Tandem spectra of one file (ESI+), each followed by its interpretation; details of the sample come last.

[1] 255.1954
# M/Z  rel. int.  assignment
69.070  11  C5H9+
71.049  37  C4H7O+
81.070  19  C6H9+
89.060  16
93.070  26  C7H9+
95.086  19  C7H11+
107.086  28  C8H11+
109.101  27  C8H13+
121.101  23
123.117  12  C9H15+
125.096  27  C8H13O+
135.117  11
147.117  15
149.132  100  C11H17+
151.112  15  C10H15O+
195.029  13
219.174  34  C15H23O+ (loss of 2 H2O)
237.185  75  C15H25O2+ (loss of H2O)
The ion is C15H27O3+. Eluted at 4.2 min.

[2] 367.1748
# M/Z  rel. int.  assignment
81.070  33  C6H9+
95.086  42  C7H11+
107.086  31  C8H11+
109.065  24  C7H9O+
123.080  25  C8H11O+
123.117  32  C9H15+
125.023  43  C6H5O3+
145.101  32  C11H13+
147.117  47  C11H15+
159.117  32  C12H15+
165.128  51  C11H17O+
167.034  24  C8H7O4+
185.045  100  C8H9O5+
271.133  25  C17H19O3+ (loss of C2H8O4)
313.144  43  C19H21O4+ (loss of 3 H2O)
321.169  32  C18H25O5+ (loss of CH2O2)
331.154  60  C19H23O5+ (loss of 2 H2O)
349.164  92  C19H25O6+ (loss of H2O)
The ion is C19H27O7+. Eluted at 4.3 min.

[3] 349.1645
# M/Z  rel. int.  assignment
81.070  19  C6H9+
107.085  17  C8H11+
109.065  18  C7H9O+
125.023  32  C6H5O3+
145.101  21  C11H13+
147.117  30  C11H15+
159.117  24  C12H15+
165.127  44  C11H17O+
167.034  17  C8H7O4+
177.127  21  C12H17O+
185.044  54  C8H9O5+
269.154  15  C18H21O2+ (loss of CH4O4)
271.132  22  C17H19O3+ (loss of C2H6O3)
285.148  18  C18H21O3+ (loss of CH2O2 + H2O)
289.143  30  C17H21O4+ (loss of C2H4O2)
313.143  39  C19H21O4+ (loss of 2 H2O)
331.154  48  C19H23O5+ (loss of H2O)
349.164  100  C19H25O6+ (precursor)
The ion is C19H25O6+. Eluted at 4.4 min.
Candidates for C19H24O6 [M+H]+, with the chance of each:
  Abyssomicin I, CC1CCC(=O)C2=C3OC4(C)C(C)CC3(OC2=O)C(C=CC1O)C4O (19%)
  Abybetaomicin H, CC1CC(C)C(=O)C2=C3OC4C(C)CC3(OC2=O)C(CCC1=O)C4O (7%)
  C=C(C)C1CC=C2C(=O)OC(CC3(C)CC(=O)C(CC(=O)C1)O3)C2O (5%)
  none of these (69%)

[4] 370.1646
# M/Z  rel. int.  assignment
84.044  53  C4H6NO+
93.070  32  C7H9+
94.065  38  C6H8N+
119.085  31  C9H11+
125.060  28  C7H9O2+
147.080  36  C10H11O+
159.080  24  C11H11O+
171.080  26  C12H11O+
199.112  49  C14H15O+
227.107  29  C15H15O2+
230.081  100  C13H12NO3+
284.127  71  C17H18NO3+ (loss of C4H6O2)
306.149  27  C20H20NO2+ (loss of CH2O2 + H2O)
307.132  40
324.159  66  C20H22NO3+ (loss of CH2O2)
334.143  59  C21H20NO3+ (loss of 2 H2O)
352.154  91  C21H22NO4+ (loss of H2O)
370.164  79  C21H24NO5+ (precursor)
The ion is C21H24NO5+. Eluted at 4.4 min.

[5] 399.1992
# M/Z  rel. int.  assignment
81.070  17  C6H9+
93.070  9  C7H9+
95.086  23  C7H11+
105.034  12  C7H5O+
107.085  16  C8H11+
109.101  17  C8H13+
119.085  10  C9H11+
121.101  14
125.096  41  C8H13O+
133.101  13
135.117  10
147.117  12  C11H15+
181.084  10  C8H14NaO3+
241.105  49  C10H18NaO5+
310.238  9
327.122  21
339.178  17  C16H28NaO6+ (loss of C2H4O2)
399.199  100  C18H32NaO8+ (precursor)
Likely formula C18H32O8 ([M+Na]+, ion C18H32NaO8+). Eluted at 4.6 min.

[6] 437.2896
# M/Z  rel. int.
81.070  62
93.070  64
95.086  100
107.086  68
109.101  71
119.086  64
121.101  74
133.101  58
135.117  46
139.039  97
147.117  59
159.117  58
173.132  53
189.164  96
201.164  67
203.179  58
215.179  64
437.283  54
Unknown. Eluted at 4.6 min.

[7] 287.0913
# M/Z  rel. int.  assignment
95.086  3
121.065  4
151.075  5  C9H11O2+
153.018  3
165.070  4
182.073  5
197.096  16  C14H13O+ (loss of C2H2O4)
210.068  3
211.075  7  C14H11O2+ (loss of C2H4O3)
213.055  4
225.091  8  C15H13O2+ (loss of CH2O3)
227.070  10  C14H11O3+ (loss of C2H4O2)
228.078  27  C14H12O3+•
241.085  3
243.102  25  C15H15O3+ (loss of CO2)
257.081  3
269.081  100  C16H13O4+ (loss of H2O)
287.091  20  C16H15O5+ (precursor)
Likely formula C16H14O5 ([M+H]+, ion C16H15O5+). Eluted at 4.6 min.

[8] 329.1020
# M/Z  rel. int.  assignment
81.070  3  C6H9+
95.085  3  C7H11+
107.085  3  C8H11+
119.085  3  C9H11+
121.101  2
133.101  2
145.101  4  C11H13+
159.117  5
173.133  3
187.148  3
201.164  3
268.073  6  C16H12O4+•
285.076  3  C16H13O5+ (loss of C2H4O)
296.068  16  C17H12O5+•
299.055  3  C16H11O6+ (loss of C2H6)
313.070  6  C17H13O6+ (loss of CH4)
314.078  10  C17H14O6+•
329.102  100  C18H17O6+ (precursor)
Likely formula C18H16O6 ([M+H]+, ion C18H17O6+). Eluted at 4.6 min.

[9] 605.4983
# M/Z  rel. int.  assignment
67.055  40  C5H7+
69.070  18  C5H9+
79.054  18  C6H7+
81.070  92  C6H9+
83.086  22  C6H11+
93.070  30  C7H9+
95.086  100  C7H11+
97.101  24  C7H13+
107.085  24  C8H11+
109.101  57  C8H13+
121.101  78
123.116  30  C9H15+
133.101  22
135.117  61
149.132  23  C11H17+
161.132  22  C12H17+
177.054  21  C10H9O3+
515.447  19  C34H59O3+ (loss of H10O5)
Likely formula C34H68O8 ([M+H]+, ion C34H69O8+). Eluted at 4.7 min.

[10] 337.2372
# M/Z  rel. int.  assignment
81.070  100  C6H9+
93.070  60  C7H9+
95.085  88  C7H11+
105.033  49
107.085  82  C8H11+
109.101  71  C8H13+
119.085  47  C9H11+
121.101  71
125.096  58  C8H13O+
133.101  60
135.117  49
139.112  52  C9H15O+
145.101  46  C11H13+
149.132  66  C11H17+
151.112  45  C10H15O+
159.117  44  C12H15+
301.216  55  C20H29O2+ (loss of 2 H2O)
337.236  88  C20H33O4+ (precursor)
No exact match. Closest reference: FA 18:2;O3 ([M+H-2H2O]+ 293.2111), shifted by +44.0262 (+C2H4O). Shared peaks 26, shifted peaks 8. Ion formula C20H33O4+. The scaffold is a hypothesis. Eluted at 4.7 min.

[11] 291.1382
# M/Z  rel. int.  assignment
69.070  4  C5H9+
81.070  7  C6H9+
91.054  100  C7H7+
93.070  5  C7H9+
95.086  8  C7H11+
105.070  3
107.085  6  C8H11+
109.101  4  C8H13+
119.086  4
121.101  5
123.080  4  C8H11O+
135.117  4
147.117  5
171.080  6  C12H11O+
172.088  6
249.127  27  C18H17O+ (loss of C2H2O)
263.143  5  C19H19O+ (loss of CO)
291.134  24
The ion is C20H19O2+. This ion alone may not settle the call. Eluted at 4.7 min.

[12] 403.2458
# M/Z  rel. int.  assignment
81.070  2  C6H9+
85.065  1  C5H9O+
93.070  2  C7H9+
95.086  3  C7H11+
105.070  1  C8H9+
107.085  2  C8H11+
109.101  2  C8H13+
119.086  2  C9H11+
121.101  2
125.096  2  C8H13O+
133.101  2
145.101  1  C11H13+
159.117  1  C12H15+
219.065  2
341.245  14  C21H34NaO2+ (loss of CH2O3)
359.256  4  C21H36NaO3+ (loss of CO2)
385.235  13  C22H34NaO4+ (loss of H2O)
403.246  100  C22H36NaO5+ (precursor)
Likely formula C22H36O5 ([M+Na]+, ion C22H36NaO5+). Eluted at 4.8 min.
Candidates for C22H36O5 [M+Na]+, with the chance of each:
  CCC1OC(=O)CC(O)C(C)C(O)C(C)CC(C)C(=O)C=CC(C)=CC1C (6%)
  Limaprost, CCCCC(C)CC(O)C=CC1C(O)CC(=O)C1CCCCC=CC(=O)O (4%)
  none of these (90%)

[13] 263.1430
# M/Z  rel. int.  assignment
81.070  4
91.054  100  C7H7+
93.070  3
95.085  4  C7H11+
105.070  3
107.085  3
109.101  3
119.086  2
121.101  3
133.101  3
135.117  2
147.117  3
149.132  2
171.080  7  C12H11O+ (loss of C7H8)
172.088  11  C12H12O+•
185.096  3
203.179  3
263.143  19  C19H19O+ (precursor)
The ion is C19H19O+. Eluted at 4.8 min.
Candidates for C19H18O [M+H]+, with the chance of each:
  O=C1C=CC(Cc2ccccc2)(c2ccccc2)CC1 (in silico) (7%)
  CC1=Cc2ccccc2C(C)(Cc2ccccc2)C1=O (in silico) (6%)
  none of these (87%)

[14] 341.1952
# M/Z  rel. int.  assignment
55.055  4
67.055  4  C5H7+
69.070  3
81.070  25  C6H9+
93.070  4
95.085  100  C7H11+
99.080  4
105.070  3
107.085  4
109.101  3
121.101  3
123.080  48  C8H11O+
141.091  84  C8H13O2+
145.101  2
181.083  3
265.086  12
309.112  27
341.193  45  C18H29O6+ (precursor)
The ion is C18H29O6+. Eluted at 4.8 min.

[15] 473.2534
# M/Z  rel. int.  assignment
81.070  26  C6H9+
93.070  25  C7H9+
95.086  42  C7H11+
107.085  42  C8H11+
109.101  31  C8H13+
119.086  32  C9H11+
121.101  34
123.117  15  C9H15+
133.101  27
135.117  37
145.101  33  C11H13+
147.117  21  C11H15+
159.117  24  C12H15+
161.132  14  C12H17+
167.034  100  C8H7O4+
173.132  16  C13H17+
187.148  32  C14H19+
251.164  28  C15H23O3+
The ion is C27H37O7+. Likely class: Prenol lipids. Eluted at 4.8 min.

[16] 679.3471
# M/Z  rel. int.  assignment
69.034  7  C4H5O+
69.070  6  C5H9+
79.054  10  C6H7+
85.029  15  C4H5O2+
91.054  10  C7H7+
93.070  69  C7H9+
95.049  5  C6H7O+
95.085  8  C7H11+
97.028  5  C5H5O2+
105.033  94  C7H5O+
107.085  72  C8H11+
135.117  34
231.065  16  C13H11O4+
249.075  7  C13H13O5+
309.112  100  C19H17O4+
365.175  14  C23H25O4+
499.284  16  C33H39O4+
517.294  18  C33H41O5+
The ion is C39H51O10+. Eluted at 4.9 min.

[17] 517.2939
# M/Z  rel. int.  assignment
69.070  9  C5H9+
79.054  11  C6H7+
81.070  6  C6H9+
91.054  11  C7H7+
93.070  68  C7H9+
95.049  5  C6H7O+
95.086  12  C7H11+
105.033  100  C7H5O+
105.070  5  C8H9+
107.085  65  C8H11+
135.117  26
195.029  5  C9H7O5+
231.065  18  C13H11O4+
249.075  10  C13H13O5+
309.112  78  C19H17O4+
365.175  8  C23H25O4+
499.284  7  C33H39O4+ (loss of H2O)
517.295  6  C33H41O5+ (precursor)
The ion is C33H41O5+. Eluted at 4.9 min.

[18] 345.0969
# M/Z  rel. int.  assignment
81.070  3  C6H9+
85.065  2  C5H9O+
95.086  3  C7H11+
107.086  2  C8H11+
119.085  2  C9H11+
121.101  2
125.096  2
133.101  2
147.117  3
159.117  2
284.068  2
287.055  6  C15H11O6+ (loss of C3H6O)
299.055  2  C16H11O6+ (loss of C2H6O)
315.050  10  C16H11O7+ (loss of C2H6)
327.232  3
329.065  3  C17H13O7+ (loss of CH4)
330.073  44  C17H14O7+•
345.097  100  C18H17O7+ (precursor)
The ion is C18H17O7+. Likely class: Flavonoids. Eluted at 5.0 min.

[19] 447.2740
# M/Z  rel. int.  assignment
55.055  31  C4H7+
81.070  66  C6H9+
93.070  37  C7H9+
95.086  73  C7H11+
97.101  43  C7H13+
105.070  33  C8H9+
107.086  49  C8H11+
109.101  59  C8H13+
119.086  42  C9H11+
121.101  49
123.117  43  C9H15+
125.023  38  C6H5O3+
133.101  44
135.117  50
147.117  37  C11H15+
149.133  29  C11H17+
185.044  100  C8H9O5+
189.164  39  C14H21+
The ion is C26H39O6+. Eluted at 5.0 min.

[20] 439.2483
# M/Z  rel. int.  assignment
81.070  11  C6H9+
93.070  13  C7H9+
95.086  21  C7H11+
107.086  23  C8H11+
109.101  13  C8H13+
119.086  13  C9H11+
121.101  15
133.101  14
135.117  14
145.101  14  C11H13+
147.117  10  C11H15+
153.055  100  C8H9O3+
159.117  13  C12H15+
165.052  19
167.070  10  C9H11O3+
191.070  11  C11H11O3+
193.086  22  C11H13O3+
289.177  78
The ion is C27H35O5+. Eluted at 5.1 min.

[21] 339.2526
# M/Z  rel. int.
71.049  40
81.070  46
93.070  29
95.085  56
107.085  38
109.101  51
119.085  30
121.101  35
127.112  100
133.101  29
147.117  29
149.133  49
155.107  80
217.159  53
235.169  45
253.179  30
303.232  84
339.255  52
Unassigned. Eluted at 5.1 min.

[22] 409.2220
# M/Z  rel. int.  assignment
81.070  38  C6H9+
93.070  20  C7H9+
95.085  52  C7H11+
107.085  18  C8H11+
109.101  56  C8H13+
119.085  18  C9H11+
121.101  22
123.117  28  C9H15+
125.023  33  C6H5O3+
125.096  18  C8H13O+
133.101  19
151.112  23  C10H15O+
167.034  23  C8H7O4+
185.044  100  C8H9O5+
207.174  16  C14H23O+
293.138  30  C16H21O5+
373.201  24  C22H29O5+ (loss of 2 H2O)
391.211  41  C22H31O6+ (loss of H2O)
The ion is C22H33O7+. Eluted at 5.1 min.

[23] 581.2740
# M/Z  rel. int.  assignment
69.070  43  C5H9+
81.070  18  C6H9+
95.086  24  C7H11+
121.101  16
153.018  33  C7H5O4+
275.055  32  C14H11O6+
285.041  23
309.113  18  C19H17O4+
329.066  55  C17H13O7+
353.103  25  C20H17O6+
395.149  24  C23H23O6+
421.127  30  C24H21O7+
439.138  30  C24H23O8+
457.150  20  C24H25O9+
459.181  18
525.211  40  C29H33O9+ (loss of C4H8)
563.263  94  C33H39O8+ (loss of H2O)
581.272  100  C33H41O9+ (precursor)
Tentative composition C33H41O9+. Eluted at 5.1 min.

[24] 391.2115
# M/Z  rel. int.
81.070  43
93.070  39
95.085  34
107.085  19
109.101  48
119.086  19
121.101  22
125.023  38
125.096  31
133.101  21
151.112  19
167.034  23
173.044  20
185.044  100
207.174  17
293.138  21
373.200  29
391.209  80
Unassigned. Eluted at 5.1 min.

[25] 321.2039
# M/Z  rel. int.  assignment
69.070  2  C5H9+
81.070  7  C6H9+
85.065  8  C5H9O+
93.070  3  C7H9+
95.085  7  C7H11+
107.086  4  C8H11+
109.101  5  C8H13+
111.080  5  C7H11O+
119.085  3  C9H11+
121.101  4
123.117  3  C9H15+
125.096  3  C8H13O+
133.101  3
135.117  3
147.117  2  C11H15+
153.055  15  C8H9O3+
261.182  28  C15H26NaO2+ (loss of C2H4O2)
321.204  100  C17H30NaO4+ (precursor)
Likely formula C17H30O4 ([M+Na]+, ion C17H30NaO4+). Eluted at 5.1 min.

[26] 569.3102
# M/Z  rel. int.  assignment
81.070  18  C6H9+
93.070  35  C7H9+
95.086  25  C7H11+
105.034  83  C7H5O+
107.085  47  C8H11+
109.101  13  C8H13+
111.056  11
123.080  10  C8H11O+
133.101  12
135.117  36
153.128  15  C10H17O+
249.076  12  C13H13O5+
255.064  15  C15H11O4+
309.111  23  C19H17O4+
327.123  100  C19H19O5+
381.168  16
399.180  10  C23H27O6+
551.301  13  C33H43O7+ (loss of H2O)
The ion is C33H45O8+. Eluted at 5.2 min.

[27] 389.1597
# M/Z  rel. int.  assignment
81.070  5  C6H9+
93.070  7  C7H9+
95.086  9  C7H11+
107.086  7  C8H11+
109.101  5  C8H13+
119.085  4  C9H11+
121.101  8
133.101  4
135.117  4
149.133  4  C11H17+
151.039  100  C8H7O3+
175.112  4  C12H15O+
185.044  5  C8H9O5+
191.106  4
193.122  5  C12H17O2+
203.107  8  C13H15O2+
221.117  20  C13H17O3+
239.128  6  C13H19O4+
The ion is C21H25O7+. Eluted at 5.2 min.

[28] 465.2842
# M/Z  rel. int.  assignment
81.070  43  C6H9+
93.070  45  C7H9+
95.086  60  C7H11+
107.086  31  C8H11+
109.101  41  C8H13+
119.086  23  C9H11+
121.101  45
123.117  25  C9H15+
125.023  27  C6H5O3+
133.101  25
135.117  27
147.117  18  C11H15+
149.132  29  C11H17+
161.132  21  C12H17+
163.148  21  C12H19+
167.034  24  C8H7O4+
185.044  100  C8H9O5+
189.164  34  C14H21+
The ion is C26H41O7+. Eluted at 5.2 min.

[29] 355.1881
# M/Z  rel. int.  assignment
81.070  12  C6H9+
93.070  6  C7H9+
95.086  17  C7H11+
105.070  5  C8H9+
107.085  10  C8H11+
109.101  11  C8H13+
119.086  7  C9H11+
121.101  6
123.080  7  C8H11O+
133.101  6
135.117  5
141.091  8  C8H13O2+
145.101  5  C11H13+
147.117  7  C11H15+
159.117  7  C12H15+
293.187  30  C19H26NaO+ (loss of CH2O3)
311.198  75  C19H28NaO2+ (loss of CO2)
355.188  100  C20H28NaO4+ (precursor)
Likely formula C20H28O4 ([M+Na]+, ion C20H28NaO4+). Eluted at 5.2 min.

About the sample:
Source given for the study: environmental samples
MS platform: Q Exactive
Method: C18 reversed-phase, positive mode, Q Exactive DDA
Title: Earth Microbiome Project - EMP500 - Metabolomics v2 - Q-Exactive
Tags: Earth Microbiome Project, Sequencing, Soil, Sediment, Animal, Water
